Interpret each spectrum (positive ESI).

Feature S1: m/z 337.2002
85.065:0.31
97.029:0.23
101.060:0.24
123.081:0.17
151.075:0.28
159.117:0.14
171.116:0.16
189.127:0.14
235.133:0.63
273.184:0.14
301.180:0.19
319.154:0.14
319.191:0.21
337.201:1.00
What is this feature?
Composition C19H29O5+; not identified further. RT 7.5 min.
Fragment ions: m/z 85.065 C5H9O+; m/z 97.029 C5H5O2+; m/z 101.060 C5H9O2+; m/z 123.081 C8H11O+; m/z 151.075 C9H11O2+; m/z 159.117 C12H15+; m/z 171.116 C13H15+; m/z 189.127 C13H17O+; m/z 235.133 C14H19O3+; m/z 273.184 C18H25O2+; m/z 301.180 C19H25O3+; m/z 319.191 C19H27O4+; m/z 337.201 precursor

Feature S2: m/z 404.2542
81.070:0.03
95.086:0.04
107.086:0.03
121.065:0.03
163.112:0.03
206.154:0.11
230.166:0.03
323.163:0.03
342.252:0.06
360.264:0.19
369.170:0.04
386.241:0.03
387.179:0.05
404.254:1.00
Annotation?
Best ion formula, uncertain: C22H34N3O4+. RT 7.5 min.
Structure candidates for C22H33N3O4 [M+H]+, most likely first: Crambescidin acid, CCC1C=CCCC2(CC3CCC4C(C(=O)O)C5(CCCC(C)O5)N=C(N2)N34)O1, p=10%; not listed, p=90%
Fragment ions: m/z 81.070 C6H9+; m/z 95.086 C7H11+; m/z 107.086 C8H11+; m/z 121.065 C8H9O+; m/z 163.112 C11H15O+; m/z 206.154 C13H20NO+; m/z 230.166 C14H20N3+; m/z 360.264 C21H34N3O2+; m/z 404.254 precursor

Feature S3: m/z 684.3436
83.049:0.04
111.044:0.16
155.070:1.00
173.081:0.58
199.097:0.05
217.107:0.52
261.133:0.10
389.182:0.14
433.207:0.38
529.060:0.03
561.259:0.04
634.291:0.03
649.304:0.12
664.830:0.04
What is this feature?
Likely formula C30H50O16 ([M+NH4]+, ion C30H54NO16+). Likely class: Carboxylic acids and derivatives. RT 7.5 min.
Fragment ions: m/z 83.049 C5H7O+; m/z 111.044 C6H7O2+; m/z 155.070 C8H11O3+; m/z 173.081 C8H13O4+; m/z 199.097 C10H15O4+; m/z 217.107 C10H17O5+; m/z 261.133 C12H21O6+; m/z 389.182 C18H29O9+; m/z 433.207 C20H33O10+

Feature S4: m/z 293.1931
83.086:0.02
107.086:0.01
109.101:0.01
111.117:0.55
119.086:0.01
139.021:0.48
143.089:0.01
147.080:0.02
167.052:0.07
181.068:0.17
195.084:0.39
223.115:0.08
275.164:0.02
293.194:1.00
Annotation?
Composition C18H29OS+; not identified further. RT 7.5 min.
Fragment ions: m/z 83.086 C6H11+; m/z 111.117 C8H15+; m/z 139.021 C7H7OS+; m/z 167.052 C9H11OS+; m/z 181.068 C10H13OS+; m/z 195.084 C11H15OS+; m/z 223.115 C13H19OS+; m/z 293.194 precursor

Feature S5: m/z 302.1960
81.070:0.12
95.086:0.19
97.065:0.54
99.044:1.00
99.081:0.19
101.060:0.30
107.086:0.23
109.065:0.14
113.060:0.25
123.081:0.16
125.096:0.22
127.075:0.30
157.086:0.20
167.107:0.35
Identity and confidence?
Composition C15H28NO5+; not identified further. RT 7.5 min.
Fragment ions: m/z 81.070 C6H9+; m/z 95.086 C7H11+; m/z 97.065 C6H9O+; m/z 99.044 C5H7O2+; m/z 99.081 C6H11O+; m/z 101.060 C5H9O2+; m/z 107.086 C8H11+; m/z 109.065 C7H9O+; m/z 113.060 C6H9O2+; m/z 123.081 C8H11O+; m/z 125.096 C8H13O+; m/z 127.075 C7H11O2+; m/z 157.086 C8H13O3+; m/z 167.107 C10H15O2+

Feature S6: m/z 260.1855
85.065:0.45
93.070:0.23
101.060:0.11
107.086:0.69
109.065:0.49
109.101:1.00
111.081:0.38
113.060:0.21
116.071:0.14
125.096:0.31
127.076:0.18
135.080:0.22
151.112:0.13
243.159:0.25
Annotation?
Composition C13H26NO4+; not identified further. RT 7.6 min.
Fragment ions: m/z 85.065 C5H9O+; m/z 93.070 C7H9+; m/z 101.060 C5H9O2+; m/z 107.086 C8H11+; m/z 109.065 C7H9O+; m/z 109.101 C8H13+; m/z 111.081 C7H11O+; m/z 113.060 C6H9O2+; m/z 125.096 C8H13O+; m/z 127.076 C7H11O2+; m/z 135.080 C9H11O+; m/z 151.112 C10H15O+; m/z 243.159 C13H23O4+

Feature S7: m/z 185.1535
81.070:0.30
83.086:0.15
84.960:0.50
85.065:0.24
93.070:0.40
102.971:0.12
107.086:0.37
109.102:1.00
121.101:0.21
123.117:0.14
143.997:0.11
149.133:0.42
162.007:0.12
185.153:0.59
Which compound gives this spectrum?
Likely formula C11H20O2 ([M+H]+, ion C11H21O2+). RT 7.6 min.
Fragment ions: m/z 81.070 C6H9+; m/z 83.086 C6H11+; m/z 85.065 C5H9O+; m/z 93.070 C7H9+; m/z 107.086 C8H11+; m/z 109.102 C8H13+; m/z 121.101 C9H13+; m/z 123.117 C9H15+; m/z 149.133 C11H17+; m/z 185.153 precursor

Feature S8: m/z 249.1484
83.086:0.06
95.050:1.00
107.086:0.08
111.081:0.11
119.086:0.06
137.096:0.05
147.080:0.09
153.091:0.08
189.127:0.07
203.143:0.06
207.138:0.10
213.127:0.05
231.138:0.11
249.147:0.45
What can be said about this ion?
Composition C15H21O3+; not identified further. RT 7.6 min.
Fragment ions: m/z 83.086 C6H11+; m/z 95.050 C6H7O+; m/z 107.086 C8H11+; m/z 111.081 C7H11O+; m/z 119.086 C9H11+; m/z 137.096 C9H13O+; m/z 147.080 C10H11O+; m/z 153.091 C9H13O2+; m/z 189.127 C13H17O+; m/z 203.143 C14H19O+; m/z 207.138 C13H19O2+; m/z 213.127 C15H17O+; m/z 231.138 C15H19O2+; m/z 249.147 precursor

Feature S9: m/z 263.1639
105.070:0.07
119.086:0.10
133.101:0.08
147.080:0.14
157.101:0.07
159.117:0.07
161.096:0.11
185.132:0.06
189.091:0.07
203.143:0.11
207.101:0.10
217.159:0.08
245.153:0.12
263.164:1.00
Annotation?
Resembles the [M+H]+ spectrum of Damsin (C=C1C(=O)OC2C1CCC(C)C1CCC(=O)C12C, m/z 249.1485); the precursor differs by +CH2. Ion C16H23O3+, neutral C16H22O3. The scaffold is a hypothesis. RT 7.6 min.
Fragment ions: m/z 105.070 C8H9+; m/z 119.086 C9H11+; m/z 133.101 C10H13+; m/z 147.080 C10H11O+; m/z 157.101 C12H13+; m/z 159.117 C12H15+; m/z 161.096 C11H13O+; m/z 185.132 C14H17+; m/z 189.091 C12H13O2+; m/z 203.143 C14H19O+; m/z 217.159 C15H21O+; m/z 245.153 C16H21O2+; m/z 263.164 precursor

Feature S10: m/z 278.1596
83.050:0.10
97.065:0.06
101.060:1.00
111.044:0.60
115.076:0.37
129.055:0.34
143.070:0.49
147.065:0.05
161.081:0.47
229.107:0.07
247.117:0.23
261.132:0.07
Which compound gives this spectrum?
Composition C12H24NO6+; not identified further. Likely class: Fatty Acyls. RT 7.6 min.
Fragment ions: m/z 83.050 C5H7O+; m/z 97.065 C6H9O+; m/z 101.060 C5H9O2+; m/z 111.044 C6H7O2+; m/z 115.076 C6H11O2+; m/z 129.055 C6H9O3+; m/z 143.070 C7H11O3+; m/z 147.065 C6H11O4+; m/z 161.081 C7H13O4+; m/z 229.107 C11H17O5+; m/z 247.117 C11H19O6+

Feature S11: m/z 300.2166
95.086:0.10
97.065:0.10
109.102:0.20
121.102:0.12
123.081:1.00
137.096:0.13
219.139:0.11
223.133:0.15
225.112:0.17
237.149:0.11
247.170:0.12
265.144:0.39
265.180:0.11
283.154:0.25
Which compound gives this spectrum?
Likely formula C16H26O4 ([M+NH4]+, ion C16H30NO4+). RT 7.6 min.
Fragment ions: m/z 95.086 C7H11+; m/z 97.065 C6H9O+; m/z 109.102 C8H13+; m/z 121.102 C9H13+; m/z 123.081 C8H11O+; m/z 137.096 C9H13O+; m/z 219.139 C14H19O2+; m/z 223.133 C13H19O3+; m/z 237.149 C14H21O3+; m/z 247.170 C16H23O2+; m/z 265.180 C16H25O3+

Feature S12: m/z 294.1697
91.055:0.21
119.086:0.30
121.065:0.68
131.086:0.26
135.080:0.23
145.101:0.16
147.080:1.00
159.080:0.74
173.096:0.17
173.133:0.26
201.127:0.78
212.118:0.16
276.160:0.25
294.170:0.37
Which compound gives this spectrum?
Composition C16H24NO4+; not identified further. RT 7.6 min.
Fragment ions: m/z 91.055 C7H7+; m/z 119.086 C9H11+; m/z 121.065 C8H9O+; m/z 131.086 C10H11+; m/z 135.080 C9H11O+; m/z 145.101 C11H13+; m/z 147.080 C10H11O+; m/z 159.080 C11H11O+; m/z 173.096 C12H13O+; m/z 173.133 C13H17+; m/z 201.127 C14H17O+; m/z 276.160 C16H22NO3+; m/z 294.170 precursor

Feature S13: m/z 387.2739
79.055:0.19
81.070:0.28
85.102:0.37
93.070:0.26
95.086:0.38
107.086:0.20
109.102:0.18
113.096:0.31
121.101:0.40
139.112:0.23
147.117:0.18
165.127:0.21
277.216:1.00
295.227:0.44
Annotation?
Composition C21H39O6+; not identified further. RT 7.6 min.
Fragment ions: m/z 79.055 C6H7+; m/z 81.070 C6H9+; m/z 85.102 C6H13+; m/z 93.070 C7H9+; m/z 95.086 C7H11+; m/z 107.086 C8H11+; m/z 109.102 C8H13+; m/z 113.096 C7H13O+; m/z 121.101 C9H13+; m/z 139.112 C9H15O+; m/z 147.117 C11H15+; m/z 165.127 C11H17O+; m/z 277.216 C18H29O2+; m/z 295.227 C18H31O3+

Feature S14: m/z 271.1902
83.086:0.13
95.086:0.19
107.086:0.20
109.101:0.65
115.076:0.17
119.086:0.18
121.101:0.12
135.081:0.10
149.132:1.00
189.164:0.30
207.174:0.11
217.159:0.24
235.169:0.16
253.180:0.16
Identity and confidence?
Likely formula C15H26O4 ([M+H]+, ion C15H27O4+). RT 7.7 min.
Fragment ions: m/z 83.086 C6H11+; m/z 95.086 C7H11+; m/z 107.086 C8H11+; m/z 109.101 C8H13+; m/z 115.076 C6H11O2+; m/z 119.086 C9H11+; m/z 121.101 C9H13+; m/z 135.081 C9H11O+; m/z 149.132 C11H17+; m/z 189.164 C14H21+; m/z 207.174 C14H23O+; m/z 217.159 C15H21O+; m/z 235.169 C15H23O2+; m/z 253.180 C15H25O3+

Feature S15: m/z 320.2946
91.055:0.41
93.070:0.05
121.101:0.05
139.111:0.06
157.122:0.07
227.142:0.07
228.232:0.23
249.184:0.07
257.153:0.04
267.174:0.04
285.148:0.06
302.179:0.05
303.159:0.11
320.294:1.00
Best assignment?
Composition C21H38NO+; not identified further. RT 7.7 min.
Fragment ions: m/z 91.055 C7H7+; m/z 93.070 C7H9+; m/z 121.101 C9H13+; m/z 139.111 C9H15O+; m/z 228.232 C14H30NO+; m/z 320.294 precursor

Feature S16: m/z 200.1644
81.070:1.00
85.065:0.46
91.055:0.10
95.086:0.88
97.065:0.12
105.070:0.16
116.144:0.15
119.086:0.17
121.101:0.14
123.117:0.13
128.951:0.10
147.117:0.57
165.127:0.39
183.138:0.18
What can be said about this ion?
Composition C11H22NO2+; not identified further. RT 7.7 min.
Fragment ions: m/z 81.070 C6H9+; m/z 85.065 C5H9O+; m/z 91.055 C7H7+; m/z 95.086 C7H11+; m/z 97.065 C6H9O+; m/z 105.070 C8H9+; m/z 116.144 C7H18N+; m/z 119.086 C9H11+; m/z 121.101 C9H13+; m/z 123.117 C9H15+; m/z 147.117 C11H15+; m/z 165.127 C11H17O+; m/z 183.138 C11H19O2+

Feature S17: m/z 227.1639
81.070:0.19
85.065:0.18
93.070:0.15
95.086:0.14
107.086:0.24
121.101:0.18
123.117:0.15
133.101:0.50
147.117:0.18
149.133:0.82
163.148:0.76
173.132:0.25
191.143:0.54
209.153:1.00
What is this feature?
Composition C13H23O3+; not identified further. RT 7.7 min.
Fragment ions: m/z 81.070 C6H9+; m/z 85.065 C5H9O+; m/z 93.070 C7H9+; m/z 95.086 C7H11+; m/z 107.086 C8H11+; m/z 121.101 C9H13+; m/z 123.117 C9H15+; m/z 133.101 C10H13+; m/z 147.117 C11H15+; m/z 149.133 C11H17+; m/z 163.148 C12H19+; m/z 173.132 C13H17+; m/z 191.143 C13H19O+; m/z 209.153 C13H21O2+

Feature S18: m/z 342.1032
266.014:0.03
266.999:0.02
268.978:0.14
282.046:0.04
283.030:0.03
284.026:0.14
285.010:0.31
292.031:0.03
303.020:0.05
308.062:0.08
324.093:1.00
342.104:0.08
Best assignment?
Unassigned. RT 7.7 min.

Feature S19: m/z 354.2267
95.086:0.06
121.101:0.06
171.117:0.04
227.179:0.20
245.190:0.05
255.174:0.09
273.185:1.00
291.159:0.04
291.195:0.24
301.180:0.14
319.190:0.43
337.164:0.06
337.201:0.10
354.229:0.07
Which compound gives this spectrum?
Composition C19H32NO5+; not identified further. RT 7.8 min.
Fragment ions: m/z 95.086 C7H11+; m/z 121.101 C9H13+; m/z 171.117 C13H15+; m/z 227.179 C17H23+; m/z 245.190 C17H25O+; m/z 255.174 C18H23O+; m/z 273.185 C18H25O2+; m/z 301.180 C19H25O3+; m/z 319.190 C19H27O4+; m/z 337.201 C19H29O5+; m/z 354.229 precursor

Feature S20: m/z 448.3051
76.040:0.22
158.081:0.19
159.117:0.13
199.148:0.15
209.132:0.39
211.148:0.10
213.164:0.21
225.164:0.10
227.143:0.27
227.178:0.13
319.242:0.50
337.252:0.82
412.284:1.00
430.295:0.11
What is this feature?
Composition C26H42NO5+; not identified further. Likely class: Steroids and steroid derivatives. RT 7.8 min.
Fragment ions: m/z 76.040 C2H6NO2+; m/z 158.081 C7H12NO3+; m/z 159.117 C12H15+; m/z 199.148 C15H19+; m/z 209.132 C16H17+; m/z 211.148 C16H19+; m/z 213.164 C16H21+; m/z 225.164 C17H21+; m/z 227.143 C16H19O+; m/z 319.242 C24H31+; m/z 337.252 C24H33O+; m/z 412.284 C26H38NO3+; m/z 430.295 C26H40NO4+

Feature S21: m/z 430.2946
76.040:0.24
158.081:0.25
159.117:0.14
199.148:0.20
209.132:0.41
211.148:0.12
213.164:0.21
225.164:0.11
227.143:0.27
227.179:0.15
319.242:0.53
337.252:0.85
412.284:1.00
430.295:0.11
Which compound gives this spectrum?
Composition C26H40NO4+; not identified further. Likely class: Steroids and steroid derivatives. RT 7.8 min.
Fragment ions: m/z 76.040 C2H6NO2+; m/z 158.081 C7H12NO3+; m/z 159.117 C12H15+; m/z 199.148 C15H19+; m/z 209.132 C16H17+; m/z 211.148 C16H19+; m/z 213.164 C16H21+; m/z 225.164 C17H21+; m/z 227.143 C16H19O+; m/z 319.242 C24H31+; m/z 337.252 C24H33O+; m/z 412.284 C26H38NO3+; m/z 430.295 precursor

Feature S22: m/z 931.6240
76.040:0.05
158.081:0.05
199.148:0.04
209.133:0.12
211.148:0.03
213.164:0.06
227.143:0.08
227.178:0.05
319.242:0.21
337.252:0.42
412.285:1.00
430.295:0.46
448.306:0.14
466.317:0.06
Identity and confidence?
Composition C52H87N2O12+; not identified further. Likely class: Steroids and steroid derivatives. RT 7.8 min.
Structure candidates for C26H43NO6 [2M+H]+, most likely first: glycocholic acid, CC(CCC(=O)NCC(=O)O)C1CCC2C3C(O)CC4CC(O)CCC4(C)C3CC(O)C12C, p=30%; CC(CCC(=O)NCC(=O)O)C1CCC2C3(O)CCC4CC(O)CCC4(C)C3CC(O)C12C, p=8%; glycohyocholic acid, CC(CCC(=O)NCC(=O)O)C1CCC2C3C(O)C(O)C4CC(O)CCC4(C)C3CCC12C, p=5%; not listed, p=57%
Fragment ions: m/z 76.040 C2H6NO2+; m/z 158.081 C7H12NO3+; m/z 209.133 C16H17+; m/z 213.164 C16H21+; m/z 227.143 C16H19O+; m/z 319.242 C24H31+; m/z 337.252 C24H33O+; m/z 412.285 C26H38NO3+; m/z 430.295 C26H40NO4+; m/z 448.306 C26H42NO5+; m/z 466.317 C26H44NO6+

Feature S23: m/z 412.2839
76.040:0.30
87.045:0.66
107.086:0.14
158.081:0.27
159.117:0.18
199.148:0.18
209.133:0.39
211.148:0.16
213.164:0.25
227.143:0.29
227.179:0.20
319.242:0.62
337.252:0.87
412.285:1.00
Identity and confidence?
Composition C26H38NO3+; not identified further. Likely class: Steroids and steroid derivatives. May be an in-source fragment. RT 7.8 min.
Fragment ions: m/z 76.040 C2H6NO2+; m/z 87.045 C4H7O2+; m/z 107.086 C8H11+; m/z 158.081 C7H12NO3+; m/z 159.117 C12H15+; m/z 199.148 C15H19+; m/z 209.133 C16H17+; m/z 211.148 C16H19+; m/z 213.164 C16H21+; m/z 227.143 C16H19O+; m/z 319.242 C24H31+; m/z 337.252 C24H33O+; m/z 412.285 precursor

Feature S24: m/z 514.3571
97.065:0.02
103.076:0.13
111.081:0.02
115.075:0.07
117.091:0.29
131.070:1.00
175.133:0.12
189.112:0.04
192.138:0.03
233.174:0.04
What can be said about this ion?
Likely formula C24H48O10 ([M+NH4]+, ion C24H52NO10+). Likely class: Organooxygen compounds. RT 7.8 min.
Structure candidates for C24H48O10 [M+NH4]+, most likely first: CC(O)COC(C)COC(C)COC(C)COC(C)COC(C)COC(C)COC(C)C(=O)O (in silico), p=13%; CC(O)COC(C)COC(C)COC(C)COC(C)COC(C)COC(C)COCCC(=O)O, p=10%; CC(O)COC(C)COC(C)COC(C)C(=O)OC(C)COC(C)COC(C)COC(C)CO, p=4%; not listed, p=73%
Fragment ions: m/z 103.076 C5H11O2+; m/z 115.075 C6H11O2+; m/z 117.091 C6H13O2+; m/z 131.070 C6H11O3+; m/z 175.133 C9H19O3+; m/z 189.112 C9H17O4+

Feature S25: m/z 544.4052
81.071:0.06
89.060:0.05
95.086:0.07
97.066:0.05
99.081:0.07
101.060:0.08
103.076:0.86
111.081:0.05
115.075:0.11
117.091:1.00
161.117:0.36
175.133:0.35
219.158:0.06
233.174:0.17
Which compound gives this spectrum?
Likely formula C26H54O10 ([M+NH4]+, ion C26H58NO10+). RT 7.9 min.
Structure candidates for C26H54O10 [M+NH4]+, most likely first: CC(O)COC(C)COC(C)COC(C)COC(C)COC(C)COC(C)COC(C)COCCO (in silico), p=15%; CCOCC(O)COC(C)COC(C)COC(C)COC(C)COC(C)COC(C)COC(C)CO, p=5%; CC(CO)OCC(C)OCC(C)OCC(C)OCC(C)OCC(C)OCC(C)OCC(C)OCCO (in silico), p=5%; not listed, p=75%
Fragment ions: m/z 81.071 C6H9+; m/z 89.060 C4H9O2+; m/z 95.086 C7H11+; m/z 97.066 C6H9O+; m/z 99.081 C6H11O+; m/z 101.060 C5H9O2+; m/z 103.076 C5H11O2+; m/z 111.081 C7H11O+; m/z 115.075 C6H11O2+; m/z 117.091 C6H13O2+; m/z 161.117 C8H17O3+; m/z 175.133 C9H19O3+; m/z 233.174 C12H25O4+

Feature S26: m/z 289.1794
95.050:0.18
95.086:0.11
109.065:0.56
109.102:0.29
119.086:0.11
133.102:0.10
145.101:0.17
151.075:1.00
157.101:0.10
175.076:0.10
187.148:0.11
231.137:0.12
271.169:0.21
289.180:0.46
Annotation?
Composition C18H25O3+; not identified further. RT 7.9 min.
Fragment ions: m/z 95.050 C6H7O+; m/z 95.086 C7H11+; m/z 109.065 C7H9O+; m/z 109.102 C8H13+; m/z 119.086 C9H11+; m/z 133.102 C10H13+; m/z 145.101 C11H13+; m/z 151.075 C9H11O2+; m/z 157.101 C12H13+; m/z 175.076 C11H11O2+; m/z 187.148 C14H19+; m/z 231.137 C15H19O2+; m/z 271.169 C18H23O2+; m/z 289.180 precursor

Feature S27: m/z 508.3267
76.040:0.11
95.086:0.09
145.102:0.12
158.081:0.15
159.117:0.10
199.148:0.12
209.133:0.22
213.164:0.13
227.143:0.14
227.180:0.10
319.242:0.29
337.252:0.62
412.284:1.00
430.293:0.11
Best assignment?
Likely formula C28H45NO7 ([M+H]+, ion C28H46NO7+). Likely class: Steroids and steroid derivatives. RT 7.9 min.
Fragment ions: m/z 76.040 C2H6NO2+; m/z 95.086 C7H11+; m/z 145.102 C11H13+; m/z 158.081 C7H12NO3+; m/z 159.117 C12H15+; m/z 199.148 C15H19+; m/z 209.133 C16H17+; m/z 213.164 C16H21+; m/z 227.143 C16H19O+; m/z 227.180 C17H23+; m/z 412.284 C26H38NO3+

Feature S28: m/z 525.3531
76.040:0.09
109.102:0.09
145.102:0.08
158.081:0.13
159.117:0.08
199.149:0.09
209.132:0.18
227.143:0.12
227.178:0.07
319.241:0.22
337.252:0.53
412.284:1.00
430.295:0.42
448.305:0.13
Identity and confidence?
Likely formula C28H45NO7 ([M+NH4]+, ion C28H49N2O7+). Likely class: Steroids and steroid derivatives. RT 7.9 min.
Fragment ions: m/z 76.040 C2H6NO2+; m/z 109.102 C8H13+; m/z 145.102 C11H13+; m/z 158.081 C7H12NO3+; m/z 159.117 C12H15+; m/z 199.149 C15H19+; m/z 209.132 C16H17+; m/z 227.143 C16H19O+; m/z 412.284 C26H38NO3+; m/z 430.295 C26H40NO4+

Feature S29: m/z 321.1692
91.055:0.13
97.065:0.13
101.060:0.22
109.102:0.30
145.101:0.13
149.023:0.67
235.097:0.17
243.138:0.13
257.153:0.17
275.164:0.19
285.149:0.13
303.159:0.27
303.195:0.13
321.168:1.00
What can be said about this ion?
Unassigned. RT 8.0 min.

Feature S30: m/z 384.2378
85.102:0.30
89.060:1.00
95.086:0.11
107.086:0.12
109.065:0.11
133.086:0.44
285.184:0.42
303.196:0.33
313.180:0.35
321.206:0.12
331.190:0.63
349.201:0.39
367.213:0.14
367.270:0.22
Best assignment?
Likely formula C20H30O6 ([M+NH4]+, ion C20H34NO6+). RT 8.0 min.
Fragment ions: m/z 85.102 C6H13+; m/z 89.060 C4H9O2+; m/z 95.086 C7H11+; m/z 107.086 C8H11+; m/z 109.065 C7H9O+; m/z 133.086 C6H13O3+; m/z 303.196 C19H27O3+; m/z 313.180 C20H25O3+; m/z 321.206 C19H29O4+; m/z 331.190 C20H27O4+; m/z 349.201 C20H29O5+; m/z 367.213 C20H31O6+

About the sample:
Source given for the study: environmental samples
MS platform: Q Exactive
Extract: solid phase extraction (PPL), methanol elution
Material: seawater dissolved organic matter
Setting: reef
Depth (m): 10
Method: C18 reverse phase, Q Exactive
Data set: DOM samples from Aruba 2019
Keywords: dissolved organic matter
